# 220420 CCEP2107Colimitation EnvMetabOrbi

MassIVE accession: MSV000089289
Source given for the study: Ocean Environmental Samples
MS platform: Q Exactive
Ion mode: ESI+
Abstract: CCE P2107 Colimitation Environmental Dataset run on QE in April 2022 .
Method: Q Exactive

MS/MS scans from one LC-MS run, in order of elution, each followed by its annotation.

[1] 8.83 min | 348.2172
81.0700;2 | 95.0854;2 | 109.1013;14 C8H13+ | 111.1170;17 C8H15+ | 113.0600;3 | 159.0807;14 C11H11O+ | 171.1169;2 | 173.0965;2 | 185.0965;7 C13H13O+ | 199.1125;3 | 203.0704;9 C12H11O3+ | 225.1637;4 C17H21+ | 267.1755;5 C19H23O+ (CH7NO3 lost) | 269.1901;11 C19H25O+ (CH5NO3 lost) | 271.1693;2 | 285.1490;2 | 285.1851;6 C19H25O2+ (CH5NO2 lost) | 295.1701;4 C20H23O2+ (2 H2O + NH3 lost) | 313.1801;21 C20H25O3+ (H2O + NH3 lost) | 331.1550;9 | 331.1906;100 C20H27O4+ (NH3 lost) | 348.2195;5 precursor
What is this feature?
Likely formula C20H26O4 ([M+NH4]+, ion C20H30NO4+).

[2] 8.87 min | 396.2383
81.0703;16 C6H9+ | 83.0858;32 C6H11+ | 89.0599;17 | 95.0856;19 C7H11+ | 101.0599;100 C5H9O2+ | 107.0857;17 C8H11+ | 109.1014;18 C8H13+ | 119.0860;18 C9H11+ | 121.1012;15 | 133.1014;14 | 145.1014;16 | 159.1170;15 C12H15+ | 167.1066;18 C10H15O2+ | 301.1798;19 C19H25O3+ (C2H9NO3 lost) | 315.1959;16 C20H27O3+ (CH7NO3 lost) | 329.1748;16 C20H25O4+ (CH9NO2 lost) | 333.2068;20 C20H29O4+ (CH5NO2 lost) | 343.1912;15 C21H27O4+ (2 H2O + NH3 lost) | 347.1852;18 C20H27O5+ (CH7NO lost) | 347.2228;31 | 361.2016;39 C21H29O5+ (H2O + NH3 lost) | 379.2115;17 C21H31O6+ (NH3 lost)
Which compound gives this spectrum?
Likely formula C21H30O6 ([M+NH4]+, ion C21H34NO6+).
Possible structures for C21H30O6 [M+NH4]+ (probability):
- Nigakilactone a, COC1=CC(C)C2CC3OC(=O)CC4C(C)C(O)C(O)C(C2(C)C1=O)C34C (0.08)
- COC1OC(O)C2C(C)(C)CCC3OC(=O)C45CC(CCC4C312)C(C)C5=O (0.05)
- C=C1C2CCC3C(C2)(C(=O)OC2CCC(C)(C)C4C(OC)OC(O)C243)C1O (0.03)
- something else (0.84)

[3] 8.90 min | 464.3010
81.0702;14 C6H9+ | 93.0701;14 C7H9+ | 95.0857;15 C7H11+ | 98.0966;82 C6H12N+ | 105.0702;11 C8H9+ | 107.0858;12 C8H11+ | 109.1011;13 C8H13+ | 119.0855;14 C9H11+ | 121.1012;10 | 131.0860;8 C10H11+ | 133.1016;10 | 135.0804;10 | 147.1174;9 C11H15+ | 149.0965;10 C10H13O+ | 157.1018;9 C12H13+ | 159.1176;12 C12H15+ | 210.1493;11 C12H20NO2+ | 228.1606;9 C12H22NO3+ | 428.2818;8 | 429.2265;12 | 446.2931;33 | 464.3031;100 precursor
Best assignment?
Composition C26H42NO6+; not identified further.

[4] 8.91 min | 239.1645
81.0702;2 C6H9+ | 85.0650;26 C5H9O+ | 93.0701;2 C7H9+ | 95.0857;3 C7H11+ | 105.0702;1 | 107.0856;1 | 109.0650;20 C7H9O+ | 109.1013;5 C8H13+ | 119.0858;2 C9H11+ | 123.0808;2 C8H11O+ | 133.1013;1 | 137.0963;39 C9H13O+ | 151.0756;14 C9H11O2+ (C5H12O lost) | 155.1068;3 C9H15O2+ (C5H8O lost) | 165.0914;2 | 165.1278;2 C11H17O+ (C3H6O2 lost) | 179.1069;15 C11H15O2+ (C3H8O lost) | 193.1226;38 C12H17O2+ (C2H6O lost) | 193.1588;3 C13H21O+ (CH2O2 lost) | 207.1386;1 | 221.1540;38 C14H21O2+ (H2O lost) | 239.1645;100 precursor
What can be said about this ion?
Likely formula C14H22O3 ([M+H]+, ion C14H23O3+).

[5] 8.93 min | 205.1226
91.0545;2 | 95.0493;3 | 105.0700;4 | 107.0494;17 C7H7O+ (C6H10O lost) | 107.0856;2 | 117.0700;3 | 119.0859;4 C9H11+ (C4H6O2 lost) | 121.0650;26 C8H9O+ (C5H8O lost) | 121.1014;3 | 122.0728;100 C8H10O+• | 131.0858;5 C10H11+ (C3H6O2 lost) | 135.0808;2 | 145.1014;13 | 147.0805;6 C10H11O+ (C3H6O lost) | 147.1173;2 | 159.1171;12 C12H15+ (CH2O2 lost) | 161.0957;2 | 163.1121;9 C11H15O+ (C2H2O lost) | 173.0963;3 | 177.1276;3 | 187.1122;7 C13H15O+ (H2O lost) | 205.1224;32 precursor
Annotation?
Composition C13H17O2+; not identified further.
